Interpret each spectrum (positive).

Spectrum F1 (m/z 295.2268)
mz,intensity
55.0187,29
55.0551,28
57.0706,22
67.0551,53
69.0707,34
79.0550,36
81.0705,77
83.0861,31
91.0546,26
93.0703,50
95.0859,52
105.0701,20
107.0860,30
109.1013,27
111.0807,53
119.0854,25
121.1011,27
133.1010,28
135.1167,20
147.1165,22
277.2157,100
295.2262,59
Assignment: Fragments: 277.2157 C18H29O2+, 111.0807 C7H11O+, 81.0705 C6H9+, 67.0551 C5H7+. Ion formula C18H31O3+; adduct and structure open. (p = 1.00). Elutes at 4.6 min.

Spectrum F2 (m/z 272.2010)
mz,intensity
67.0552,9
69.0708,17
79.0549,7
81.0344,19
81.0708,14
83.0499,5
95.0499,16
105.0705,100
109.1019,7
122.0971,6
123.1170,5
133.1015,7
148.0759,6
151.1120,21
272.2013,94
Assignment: Main product ions: 151.1120 C10H15O+, 105.0705 C8H9+. [M+H]+ of N-(2-phenylethyl)deca-2,4-dienamide (C18H25NO); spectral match. CCCCCC=CC=CC(=O)NCCc1ccccc1. Class: Lipids and lipid-like molecules > Fatty Acyls. Elutes at 4.7 min.

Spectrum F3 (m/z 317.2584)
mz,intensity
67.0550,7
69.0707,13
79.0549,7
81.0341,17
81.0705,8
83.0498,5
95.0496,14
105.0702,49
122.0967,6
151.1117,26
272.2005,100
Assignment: Main product ions: 272.2005 C18H26NO+, 105.0702 C8H9+. Best ion formula, uncertain: C20H33N2O+. (p = 0.81). Elutes at 4.5 min.

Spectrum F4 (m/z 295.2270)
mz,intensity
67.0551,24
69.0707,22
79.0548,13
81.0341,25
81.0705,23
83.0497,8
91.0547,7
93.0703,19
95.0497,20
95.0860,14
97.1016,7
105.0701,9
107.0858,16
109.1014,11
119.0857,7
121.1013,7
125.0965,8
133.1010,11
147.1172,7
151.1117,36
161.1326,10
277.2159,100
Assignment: Ion formula C18H31O3+; adduct and structure open. Class: Fatty Acyls. (p = 1.00). Elutes at 4.8 min.

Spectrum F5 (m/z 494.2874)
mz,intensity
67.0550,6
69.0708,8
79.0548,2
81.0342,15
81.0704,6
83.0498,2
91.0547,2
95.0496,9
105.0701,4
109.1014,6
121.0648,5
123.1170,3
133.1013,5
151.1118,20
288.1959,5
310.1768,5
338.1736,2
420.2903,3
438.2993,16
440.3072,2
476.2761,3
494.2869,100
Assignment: Ion formula C28H41NNaO5+; adduct and structure open. Another ion of the same compound would help confirm this. (p = 0.94). Elutes at 4.6 min.

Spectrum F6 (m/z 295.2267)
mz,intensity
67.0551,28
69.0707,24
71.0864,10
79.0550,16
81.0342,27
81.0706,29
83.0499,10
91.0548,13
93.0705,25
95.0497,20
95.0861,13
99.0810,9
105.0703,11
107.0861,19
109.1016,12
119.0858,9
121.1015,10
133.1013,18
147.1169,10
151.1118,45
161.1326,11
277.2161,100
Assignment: Ion formula C18H31O3+; adduct and structure open. Class: Fatty Acyls. (p = 1.00). Elutes at 4.7 min.

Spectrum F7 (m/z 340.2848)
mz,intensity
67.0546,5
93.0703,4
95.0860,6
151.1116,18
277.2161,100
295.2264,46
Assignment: Assigned ions: 295.2264 C18H31O3+, 277.2161 C18H29O2+. Ion formula C20H38NO3+; adduct and structure open. (p = 1.00). Elutes at 4.8 min.
Candidates for C20H34O3 [M+NH4]+, with the chance of each: 11-(5-pentylfuran-2-yl)undecanoic acid, CCCCCc1ccc(CCCCCCCCCCC(=O)O)o1 0.38 | CCCc1oc(CCCCCCCCCCC(=O)O)c(C)c1C 0.05 | ethyl 9-(5-pentylfuran-2-yl)nonanoate, CCCCCc1ccc(CCCCCCCCC(=O)OCC)o1 0.04 | none of these 0.53

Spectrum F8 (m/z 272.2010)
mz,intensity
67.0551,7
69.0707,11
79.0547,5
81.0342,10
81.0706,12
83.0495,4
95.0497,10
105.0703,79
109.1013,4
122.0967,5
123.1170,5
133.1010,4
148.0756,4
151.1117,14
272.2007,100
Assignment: Fragments: 151.1117 C10H15O+, 105.0703 C8H9+, 95.0497 C6H7O+, 81.0706 C6H9+, 81.0342 C5H5O+, 69.0707 C5H9+. Neutral formula C18H25NO ([M+H]+); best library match N-(2-phenylethyl)deca-2,4-dienamide, SMILES CCCCCC=CC=CC(=O)NCCc1ccccc1. Belongs to Lipids and lipid-like molecules / Fatty Acyls. Elutes at 4.7 min.

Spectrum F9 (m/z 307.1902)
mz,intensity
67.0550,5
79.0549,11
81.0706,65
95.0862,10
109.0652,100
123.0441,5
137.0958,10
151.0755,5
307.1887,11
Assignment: Fragment formulas: 109.0652 C7H9O+, 81.0706 C6H9+, 79.0549 C6H7+. Ion formula C18H27O4+; adduct and structure open. (p = 1.00). Elutes at 4.7 min.

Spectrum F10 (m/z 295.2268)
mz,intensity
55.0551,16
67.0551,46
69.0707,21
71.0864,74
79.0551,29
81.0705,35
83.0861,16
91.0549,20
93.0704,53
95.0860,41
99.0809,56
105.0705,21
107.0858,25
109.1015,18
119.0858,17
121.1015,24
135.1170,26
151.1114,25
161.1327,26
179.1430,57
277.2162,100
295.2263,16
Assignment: Main product ions: 277.2162 C18H29O2+, 179.1430 C12H19O+, 71.0864 C5H11+. Ion formula C18H31O3+; adduct and structure open. Class: Fatty Acyls. (p = 1.00). Elutes at 4.7 min.

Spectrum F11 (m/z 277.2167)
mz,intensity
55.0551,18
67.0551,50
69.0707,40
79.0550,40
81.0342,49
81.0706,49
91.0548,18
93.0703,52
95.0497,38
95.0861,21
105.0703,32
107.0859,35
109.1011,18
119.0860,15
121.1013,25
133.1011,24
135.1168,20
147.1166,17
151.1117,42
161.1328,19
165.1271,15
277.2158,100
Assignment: Ion formula C18H29O2+; adduct and structure open. (p = 1.00). Elutes at 4.7 min.

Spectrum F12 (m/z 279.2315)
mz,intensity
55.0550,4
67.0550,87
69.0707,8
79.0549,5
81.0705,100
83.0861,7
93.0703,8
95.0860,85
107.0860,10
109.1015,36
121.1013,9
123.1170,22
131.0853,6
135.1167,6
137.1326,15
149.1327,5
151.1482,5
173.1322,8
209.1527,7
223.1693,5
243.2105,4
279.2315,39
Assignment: Ion formula C18H31O2+; adduct and structure open. Class: Fatty Acyls. (p = 1.00). Elutes at 4.6 min.

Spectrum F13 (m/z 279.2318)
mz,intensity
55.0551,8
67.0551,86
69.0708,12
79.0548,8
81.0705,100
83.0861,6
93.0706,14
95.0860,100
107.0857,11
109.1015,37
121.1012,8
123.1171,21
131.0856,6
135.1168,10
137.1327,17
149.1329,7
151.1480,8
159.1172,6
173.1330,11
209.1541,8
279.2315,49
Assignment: Ion formula C18H31O2+; adduct and structure open. Class: Fatty Acyls. (p = 1.00). Elutes at 4.7 min.

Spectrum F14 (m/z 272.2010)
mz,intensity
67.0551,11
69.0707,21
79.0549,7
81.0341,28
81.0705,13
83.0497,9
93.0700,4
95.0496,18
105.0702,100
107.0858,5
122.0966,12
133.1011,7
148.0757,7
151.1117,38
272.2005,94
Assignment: Assigned ions: 151.1117 C10H15O+, 105.0702 C8H9+, 81.0341 C5H5O+. [M+H]+ of N-(2-phenylethyl)deca-2,4-dienamide (C18H25NO); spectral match. CCCCCC=CC=CC(=O)NCCc1ccccc1. Compound class: Lipids and lipid-like molecules > Fatty Acyls. Elutes at 4.8 min.

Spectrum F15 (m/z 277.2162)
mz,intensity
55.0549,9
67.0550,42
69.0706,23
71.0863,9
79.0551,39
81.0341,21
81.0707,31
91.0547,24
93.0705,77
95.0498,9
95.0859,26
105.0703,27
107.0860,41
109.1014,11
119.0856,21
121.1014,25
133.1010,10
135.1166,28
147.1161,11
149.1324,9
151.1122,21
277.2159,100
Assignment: Assigned ions: 135.1166 C10H15+, 107.0860 C8H11+, 93.0705 C7H9+, 81.0707 C6H9+, 79.0551 C6H7+, 67.0550 C5H7+. Ion formula C18H29O2+; adduct and structure open. Class: Fatty Acyls. (p = 1.00). Elutes at 4.7 min.

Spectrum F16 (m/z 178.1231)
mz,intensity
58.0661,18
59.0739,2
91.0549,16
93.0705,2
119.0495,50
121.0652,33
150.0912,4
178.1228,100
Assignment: Ion formula C11H16NO+; adduct and structure open. (p = 1.00). Elutes at 4.7 min.
Candidates for C11H16NO [M]+, with the chance of each: (3-formylphenyl)methyl-trimethylazanium, C[N+](C)(C)Cc1cccc(C=O)c1 0.34 | (2-formylphenyl)methyl-trimethylazanium, C[N+](C)(C)Cc1ccccc1C=O 0.27 | trimethyl(phenacyl)azanium, C[N+](C)(C)CC(=O)c1ccccc1 0.16 | (4-formylphenyl)methyl-trimethylazanium, C[N+](C)(C)Cc1ccc(C=O)cc1 0.04 | none of these 0.19

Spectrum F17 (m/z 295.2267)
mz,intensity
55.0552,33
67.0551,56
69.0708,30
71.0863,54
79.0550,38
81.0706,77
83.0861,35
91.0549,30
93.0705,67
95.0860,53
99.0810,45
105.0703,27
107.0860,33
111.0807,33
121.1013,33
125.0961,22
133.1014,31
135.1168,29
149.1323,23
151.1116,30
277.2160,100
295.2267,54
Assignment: Main product ions: 277.2160 C18H29O2+, 93.0705 C7H9+, 81.0706 C6H9+. Ion formula C18H31O3+; adduct and structure open. (p = 1.00). Elutes at 4.6 min.

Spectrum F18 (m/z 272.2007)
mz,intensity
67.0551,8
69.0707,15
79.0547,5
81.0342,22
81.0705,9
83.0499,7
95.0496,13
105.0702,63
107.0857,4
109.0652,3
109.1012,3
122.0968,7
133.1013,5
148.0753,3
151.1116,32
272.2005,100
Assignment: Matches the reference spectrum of N-(2-phenylethyl)deca-2,4-dienamide. Formula C18H25NO, ion [M+H]+, structure CCCCCC=CC=CC(=O)NCCc1ccccc1. (Lipids and lipid-like molecules > Fatty Acyls). Elutes at 4.5 min.

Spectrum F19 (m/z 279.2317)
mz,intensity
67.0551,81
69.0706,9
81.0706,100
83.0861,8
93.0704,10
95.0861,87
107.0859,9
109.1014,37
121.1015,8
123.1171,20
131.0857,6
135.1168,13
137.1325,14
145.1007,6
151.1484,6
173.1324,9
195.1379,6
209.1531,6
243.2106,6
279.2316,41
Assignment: Fragments: 137.1325 C10H17+, 123.1171 C9H15+, 109.1014 C8H13+, 95.0861 C7H11+, 81.0706 C6H9+, 67.0551 C5H7+. Ion formula C18H31O2+; adduct and structure open. Class: Fatty Acyls. (p = 1.00). Elutes at 4.7 min.

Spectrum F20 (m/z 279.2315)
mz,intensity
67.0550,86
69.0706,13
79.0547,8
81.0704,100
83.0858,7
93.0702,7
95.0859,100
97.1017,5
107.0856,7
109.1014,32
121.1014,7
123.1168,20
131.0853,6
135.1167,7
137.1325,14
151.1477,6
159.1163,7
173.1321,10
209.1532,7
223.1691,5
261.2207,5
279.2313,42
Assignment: Ion formula C18H31O2+; adduct and structure open. Class: Fatty Acyls. (p = 1.00). Elutes at 4.5 min.

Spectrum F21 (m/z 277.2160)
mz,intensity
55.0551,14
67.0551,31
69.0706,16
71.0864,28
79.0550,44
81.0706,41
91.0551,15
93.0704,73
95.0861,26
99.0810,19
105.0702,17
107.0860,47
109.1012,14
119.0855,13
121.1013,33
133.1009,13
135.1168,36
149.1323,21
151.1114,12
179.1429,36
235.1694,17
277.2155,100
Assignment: Ion formula C18H29O2+; adduct and structure open. (p = 1.00). Elutes at 4.7 min.

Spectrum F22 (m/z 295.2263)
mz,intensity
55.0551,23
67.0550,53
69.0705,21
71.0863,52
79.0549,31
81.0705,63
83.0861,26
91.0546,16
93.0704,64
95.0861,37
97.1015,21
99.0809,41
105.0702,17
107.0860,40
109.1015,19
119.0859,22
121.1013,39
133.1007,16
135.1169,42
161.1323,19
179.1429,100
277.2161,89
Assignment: Peaks explained: 277.2161 C18H29O2+, 179.1429 C12H19O+, 93.0704 C7H9+, 81.0705 C6H9+. Ion formula C18H31O3+; adduct and structure open. (p = 1.00). Elutes at 4.6 min.

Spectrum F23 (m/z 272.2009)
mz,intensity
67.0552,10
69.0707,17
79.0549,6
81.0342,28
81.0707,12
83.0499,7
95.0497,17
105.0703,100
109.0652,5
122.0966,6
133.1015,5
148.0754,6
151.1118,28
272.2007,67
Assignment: Assigned ions: 151.1118 C10H15O+, 105.0703 C8H9+, 81.0342 C5H5O+. [M+H]+, C18H25NO, CCCCCC=CC=CC(=O)NCCc1ccccc1, N-(2-phenylethyl)deca-2,4-dienamide [level 2]. (Fatty Acyls). Elutes at 4.6 min.

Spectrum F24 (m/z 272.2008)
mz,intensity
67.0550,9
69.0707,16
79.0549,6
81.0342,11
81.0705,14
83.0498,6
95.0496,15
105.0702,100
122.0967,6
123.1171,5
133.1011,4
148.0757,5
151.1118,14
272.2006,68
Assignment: Assigned ions: 105.0702 C8H9+, 69.0707 C5H9+. Level 2: N-(2-phenylethyl)deca-2,4-dienamide | C18H25NO | [M+H]+ | CCCCCC=CC=CC(=O)NCCc1ccccc1. Belongs to Fatty Acyls. Elutes at 4.6 min.

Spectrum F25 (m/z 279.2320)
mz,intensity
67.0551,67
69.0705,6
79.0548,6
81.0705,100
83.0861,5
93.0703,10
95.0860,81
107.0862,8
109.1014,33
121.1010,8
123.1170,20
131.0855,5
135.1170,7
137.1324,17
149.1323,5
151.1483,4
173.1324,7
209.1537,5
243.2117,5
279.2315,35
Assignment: Ion formula C18H31O2+; adduct and structure open. Class: Fatty Acyls. (p = 1.00). Elutes at 4.6 min.

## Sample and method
Organism or sample type: Limonia acidissima
Acquired on: Q Exactive
Material: leaves
Method: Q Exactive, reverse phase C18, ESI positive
Extract: ethyl acetate (100%)
Title: sdiv ecometabolomics toydataset
Accession: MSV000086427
